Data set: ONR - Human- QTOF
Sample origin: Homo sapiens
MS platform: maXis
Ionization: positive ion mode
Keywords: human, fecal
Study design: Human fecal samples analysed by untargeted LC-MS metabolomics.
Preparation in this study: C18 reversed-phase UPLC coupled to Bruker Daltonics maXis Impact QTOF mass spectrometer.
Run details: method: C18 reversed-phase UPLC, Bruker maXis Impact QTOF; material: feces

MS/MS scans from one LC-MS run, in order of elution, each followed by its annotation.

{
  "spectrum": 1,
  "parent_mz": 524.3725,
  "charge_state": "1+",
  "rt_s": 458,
  "peaks": [[86.0952, 49, "C5H12N+"], [104.1057, 251, "C5H14NO+"], [124.9987, 59, "C2H6O4P+"], [184.0723, 999], [185.0765, 59], [341.3044, 32], [506.3595, 50, "C26H53NO6P+"], [521.3444, 39], [524.3718, 160, "C26H55NO7P+ (precursor)"]]
}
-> LPC 18:0, C26H54NO7P, [M+H]+; lysophosphatidylcholine by its class-specific fragments. The spectrum gives chain length, not branching or attachment site.

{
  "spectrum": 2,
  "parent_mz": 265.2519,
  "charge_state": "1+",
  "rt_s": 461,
  "peaks": [[69.0701, 197, "C5H9+"], [79.0538, 337, "C6H7+"], [81.0690, 747, "C6H9+"], [83.0852, 402, "C6H11+"], [93.0684, 533, "C7H9+"], [95.0843, 999, "C7H11+"], [97.0637, 252, "C6H9O+"], [97.0997, 311, "C7H13+"], [107.0848, 616, "C8H11+"], [109.0996, 642, "C8H13+"], [121.0996, 723, "C9H13+"], [123.1177, 234], [135.1153, 911, "C10H15+"], [149.1309, 404, "C11H17+"], [163.1471, 370, "C12H19+"], [177.1629, 195, "C13H21+"], [247.2412, 373, "C18H31+"], [265.2521, 430, "C18H33O+ (precursor)"]]
}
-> The ion is C18H33O+. Estimated probability 1.00.

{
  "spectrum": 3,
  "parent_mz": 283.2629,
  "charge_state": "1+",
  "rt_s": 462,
  "peaks": [[69.0694, 457, "C5H9+"], [79.0536, 356, "C6H7+"], [81.0691, 618, "C6H9+"], [83.0849, 771, "C6H11+"], [93.0691, 924, "C7H9+"], [95.0848, 909, "C7H11+"], [97.0637, 579, "C6H9O+"], [97.1002, 719, "C7H13+"], [107.0846, 997, "C8H11+"], [109.1001, 489, "C8H13+"], [111.0795, 311, "C7H11O+"], [121.1001, 996, "C9H13+"], [125.0950, 294, "C8H13O+"], [135.1156, 999, "C10H15+"], [139.1102, 343, "C9H15O+"], [149.1315, 714, "C11H17+"], [163.1469, 445], [177.1629, 235]]
}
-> The ion is C18H35O2+. Estimated probability 1.00.

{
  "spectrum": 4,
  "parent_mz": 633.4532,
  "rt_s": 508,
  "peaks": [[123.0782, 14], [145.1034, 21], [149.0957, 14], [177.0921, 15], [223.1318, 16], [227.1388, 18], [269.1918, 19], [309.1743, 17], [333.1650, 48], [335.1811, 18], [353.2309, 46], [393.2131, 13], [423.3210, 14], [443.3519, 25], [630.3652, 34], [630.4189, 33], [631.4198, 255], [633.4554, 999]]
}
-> Unknown.

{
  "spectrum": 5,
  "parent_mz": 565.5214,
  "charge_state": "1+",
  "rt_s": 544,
  "peaks": [[83.0840, 164, "C6H11+"], [95.0847, 194, "C7H11+"], [97.0999, 183, "C7H13+"], [109.0998, 186, "C8H13+"], [121.0999, 245, "C9H13+"], [135.1161, 406, "C10H15+"], [139.1113, 196, "C9H15O+"], [149.1312, 348, "C11H17+"], [153.1255, 212, "C10H17O+"], [163.1482, 253, "C12H19+"], [191.1786, 150, "C14H23+"], [247.2415, 576, "C18H31+"], [265.2521, 999, "C18H33O+"], [266.2566, 243], [282.2784, 318], [310.3124, 360], [529.4976, 149, "C36H65O2+"], [563.3950, 245]]
}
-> The ion is C36H69O4+. Estimated probability 1.00.

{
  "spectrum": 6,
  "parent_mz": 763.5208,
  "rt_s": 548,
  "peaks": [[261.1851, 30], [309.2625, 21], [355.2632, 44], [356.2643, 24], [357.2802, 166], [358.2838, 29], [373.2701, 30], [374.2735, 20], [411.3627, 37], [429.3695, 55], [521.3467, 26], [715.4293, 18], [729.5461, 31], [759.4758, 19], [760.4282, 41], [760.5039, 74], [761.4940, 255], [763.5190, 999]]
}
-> No annotation.

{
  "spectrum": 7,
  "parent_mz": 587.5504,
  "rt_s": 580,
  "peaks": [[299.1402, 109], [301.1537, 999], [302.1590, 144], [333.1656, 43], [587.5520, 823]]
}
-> Not annotated.

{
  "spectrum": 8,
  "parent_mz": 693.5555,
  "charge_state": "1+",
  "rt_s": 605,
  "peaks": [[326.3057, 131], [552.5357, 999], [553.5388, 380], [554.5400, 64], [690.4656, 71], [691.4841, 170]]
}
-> Lipid PE-Cer 35:0;O3 (C37H77N2O7P, [M+H]+); chains and positions are not fixed. Estimated probability 0.90.

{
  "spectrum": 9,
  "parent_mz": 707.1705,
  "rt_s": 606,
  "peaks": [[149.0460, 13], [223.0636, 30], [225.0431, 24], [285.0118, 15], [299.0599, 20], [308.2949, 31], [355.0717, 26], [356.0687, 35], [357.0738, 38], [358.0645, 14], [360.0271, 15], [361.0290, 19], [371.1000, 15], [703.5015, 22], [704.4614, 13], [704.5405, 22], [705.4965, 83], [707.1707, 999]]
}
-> No confident match or formula.

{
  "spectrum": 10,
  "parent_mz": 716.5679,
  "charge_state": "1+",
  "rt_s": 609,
  "peaks": [[272.2578, 134, "C16H34NO2+"], [282.2781, 297, "C18H36NO+"], [283.2831, 105], [306.2732, 103], [416.3142, 251], [477.3510, 77], [536.5006, 999, "C34H66NO3+"], [537.5061, 394], [538.5146, 83, "C34H68NO3+"], [554.5117, 292, "C34H68NO4+"], [555.5208, 80], [561.4122, 73], [574.5181, 168, "C37H68NO3+"], [672.4899, 108], [713.4378, 99], [713.5309, 154], [714.4993, 90], [714.5341, 77]]
}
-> Ion C40H78NO9+, likely [M+H]+ of C40H77NO9; structure open. Estimated probability 0.91.

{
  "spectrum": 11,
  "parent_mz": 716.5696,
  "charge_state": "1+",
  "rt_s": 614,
  "peaks": [[252.2679, 206, "C17H34N+"], [253.2734, 56], [264.2682, 999, "C18H34N+"], [265.2716, 174], [266.2791, 41], [272.2575, 70, "C16H34NO2+"], [282.2805, 92], [283.2827, 43], [414.3007, 53], [415.3009, 70, "C23H43O6+"], [433.2207, 52], [506.4962, 121], [518.4927, 296, "C34H64NO2+"], [519.4971, 104], [520.5070, 53, "C34H66NO2+"], [536.5055, 194], [537.5092, 53], [698.5571, 86]]
}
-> Ion C40H78NO9+, likely [M+H]+ of C40H77NO9; structure open. Estimated probability 0.98.

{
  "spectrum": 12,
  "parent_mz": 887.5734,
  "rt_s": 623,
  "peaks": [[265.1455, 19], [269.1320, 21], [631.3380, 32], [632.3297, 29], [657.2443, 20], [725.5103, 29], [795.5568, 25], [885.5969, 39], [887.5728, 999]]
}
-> No confident match or formula.

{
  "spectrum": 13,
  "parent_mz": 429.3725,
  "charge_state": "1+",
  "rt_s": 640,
  "peaks": [[137.0948, 79, "C9H13O+"], [139.0734, 63, "C8H11O2+"], [149.0972, 171], [159.1121, 60], [163.1107, 231, "C11H15O+"], [165.0900, 999, "C10H13O2+"], [166.0918, 148], [167.0703, 55], [173.1314, 55, "C13H17+"], [175.1118, 120, "C12H15O+"], [177.0900, 147, "C11H13O2+"], [177.1250, 72, "C12H17O+"], [179.1060, 55, "C11H15O2+"], [191.1057, 256, "C12H15O2+"], [205.1205, 237, "C13H17O2+"], [219.1357, 61, "C14H19O2+"], [289.2181, 64], [429.3755, 167]]
}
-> The ion is C29H49O2+. Likely class: Prenol lipids. Estimated probability 0.98.
Chance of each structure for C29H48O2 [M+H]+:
  Cc1c(C)c2c(c(C)c1O)CCC(C)(C=CCC(C)CCCC(C)CCCC(C)C)O2 (26%)
  something else (74%)

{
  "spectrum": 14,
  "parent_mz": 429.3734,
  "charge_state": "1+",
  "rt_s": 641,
  "peaks": [[137.0921, 45], [149.0944, 125, "C10H13O+"], [159.1139, 47, "C12H15+"], [163.1093, 206, "C11H15O+"], [165.0897, 999, "C10H13O2+"], [166.0917, 97], [167.0688, 44], [167.0942, 40], [175.1100, 72, "C12H15O+"], [177.0901, 171, "C11H13O2+"], [187.1090, 47, "C13H15O+"], [191.1048, 195, "C12H15O2+"], [201.1250, 41, "C14H17O+"], [205.1207, 106, "C13H17O2+"], [219.1388, 79], [233.1528, 64, "C15H21O2+"], [427.3029, 61], [429.3697, 144, "C29H49O2+ (precursor)"]]
}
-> The ion is C29H49O2+. Estimated probability 0.99.
Chance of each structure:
  Cc1c(C)c2c(c(C)c1O)C=CC(C)(CCCC(C)CCCC(C)CCCC(C)C)O2 as [M+H]+ (12%)
  Tocopherylquinone, CC1=C(C)C(=O)C(CCC(C)(O)CCCC(C)CCCC(C)CCCC(C)C)=C(C)C1=O as [M+H-H2O]+ (9%)
  Cc1c(C)c2c(c(C)c1O)CCC(C)(CCCC(C)CCCC(C)CCCC(C)(C)O)O2 as [M+H-H2O]+ (4%)
  13-hydroxy-alpha-tocopherol, Cc1c(C)c2c(c(C)c1O)CCC(C)(CCCC(C)CCCC(C)CCCC(C)CO)O2 as [M+H-H2O]+ (3%)
  something else (72%)

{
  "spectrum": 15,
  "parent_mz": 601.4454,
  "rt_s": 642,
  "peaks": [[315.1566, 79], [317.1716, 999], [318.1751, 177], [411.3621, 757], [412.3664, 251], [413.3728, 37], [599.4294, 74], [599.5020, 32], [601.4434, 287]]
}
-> Unknown.

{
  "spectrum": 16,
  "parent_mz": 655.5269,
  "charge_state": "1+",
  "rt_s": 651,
  "peaks": [[106.0491, 339, "C3H8NO3+"], [121.0983, 170], [145.0591, 852, "C5H9N2O3+"], [163.0692, 256, "C5H11N2O4+"], [233.2258, 335, "C17H29+"], [251.2347, 724, "C17H31O+"], [280.2633, 999, "C18H34NO+"], [281.2654, 313], [298.2735, 147, "C18H36NO2+"], [308.2582, 995, "C19H34NO2+"], [309.2598, 266], [326.2673, 535, "C19H36NO3+"], [375.2512, 125], [395.2871, 624, "C22H39N2O4+"], [396.2971, 114], [413.3015, 490], [414.3044, 166], [637.5208, 190]]
}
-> Ion C37H71N2O7+, likely [M+H]+ of C37H70N2O7; structure open. Likely class: Carboxylic acids and derivatives. Estimated probability 0.98.
Chance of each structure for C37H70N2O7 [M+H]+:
  CC(C)CCCCCCCCCCCC(=O)OC(CCCCCCCCCCCC(C)C)CC(=O)NCC(=O)NC(CO)C(=O)O (49%)
  NAGlySer 15:0/17:0, CCCCCCCCCCCCCCC(=O)OC(CCCCCCCC)CCCCCCCC(=O)NCC(=O)NC(CO)C(=O)O (5%)
  something else (46%)

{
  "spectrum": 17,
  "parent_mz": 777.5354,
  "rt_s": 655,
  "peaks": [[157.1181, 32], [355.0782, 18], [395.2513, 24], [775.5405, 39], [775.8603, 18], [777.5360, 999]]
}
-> No confident match or formula.

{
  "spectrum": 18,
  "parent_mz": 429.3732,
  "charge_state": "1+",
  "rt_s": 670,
  "peaks": [[95.0843, 37], [137.0954, 51, "C9H13O+"], [149.0946, 117, "C10H13O+"], [163.1104, 114, "C11H15O+"], [164.0811, 134], [165.0897, 999, "C10H13O2+"], [166.0930, 130], [175.1089, 31], [177.0904, 149, "C11H13O2+"], [177.1233, 39], [187.1101, 42, "C13H15O+"], [189.1256, 42, "C13H17O+"], [191.1055, 113, "C12H15O2+"], [201.1255, 37], [205.1203, 154, "C13H17O2+"], [219.1375, 60, "C14H19O2+"], [303.2307, 31], [429.3716, 119, "C29H49O2+ (precursor)"]]
}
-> Ion C29H49O2+, likely [M+H]+ of C29H48O2; structure open. Likely class: Prenol lipids. Estimated probability 0.73.
Chance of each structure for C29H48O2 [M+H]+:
  C=C(C)CCCC(C)CCCC(C)CCCC1(C)CCc2c(C)c(O)c(C)c(C)c2O1 (30%)
  C=C(C)C(CCC(C)CCCC(C)C)CCC1(C)CCc2c(C)c(O)c(C)c(C)c2O1 (3%)
  something else (67%)

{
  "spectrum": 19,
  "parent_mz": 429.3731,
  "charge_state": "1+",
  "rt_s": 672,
  "peaks": [[137.0947, 35], [149.0956, 82, "C10H13O+"], [163.1106, 105, "C11H15O+"], [164.0820, 155], [165.0896, 999, "C10H13O2+"], [166.0932, 117], [175.1113, 34], [177.0893, 131, "C11H13O2+"], [187.1086, 35], [191.1059, 108, "C12H15O2+"], [205.1215, 186, "C13H17O2+"], [219.1371, 72, "C14H19O2+"], [429.3698, 109, "C29H49O2+ (precursor)"]]
}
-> Ion C29H49O2+, likely [M+H]+ of C29H48O2; structure open. Likely class: Prenol lipids. Estimated probability 0.73.
Chance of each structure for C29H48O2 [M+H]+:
  C=C(C)CCCC(C)CCCC(C)CCCC1(C)CCc2c(C)c(O)c(C)c(C)c2O1 (30%)
  C=C(C)C(CCC(C)CCCC(C)C)CCC1(C)CCc2c(C)c(O)c(C)c(C)c2O1 (3%)
  something else (67%)

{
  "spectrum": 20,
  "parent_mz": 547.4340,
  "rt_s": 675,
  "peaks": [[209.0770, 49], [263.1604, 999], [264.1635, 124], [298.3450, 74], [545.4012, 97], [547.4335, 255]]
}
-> Not annotated.

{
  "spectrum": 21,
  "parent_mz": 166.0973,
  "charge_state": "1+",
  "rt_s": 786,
  "peaks": [[77.0381, 52, "C6H5+"], [83.0606, 171, "C4H7N2+"], [97.0759, 48, "C5H9N2+"], [107.0605, 118, "C6H7N2+"], [109.0736, 62, "C6H9N2+"], [123.0795, 72], [124.0853, 999, "C6H10N3+"], [125.0894, 93], [136.0872, 88], [148.0868, 91, "C8H10N3+"], [150.1235, 50]]
}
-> Ion C8H12N3O+, likely [M+H]+ of C8H11N3O; structure open. Likely class: Organonitrogen compounds. Estimated probability 0.94.
Chance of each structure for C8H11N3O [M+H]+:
  N-(4,6-dimethylpyrimidin-2-yl)acetamide, CC(=O)Nc1nc(C)cc(C)n1 (5%)
  N-(2,5-dimethylpyrimidin-4-yl)acetamide, CC(=O)Nc1nc(C)ncc1C (in silico) (5%)
  something else (90%)
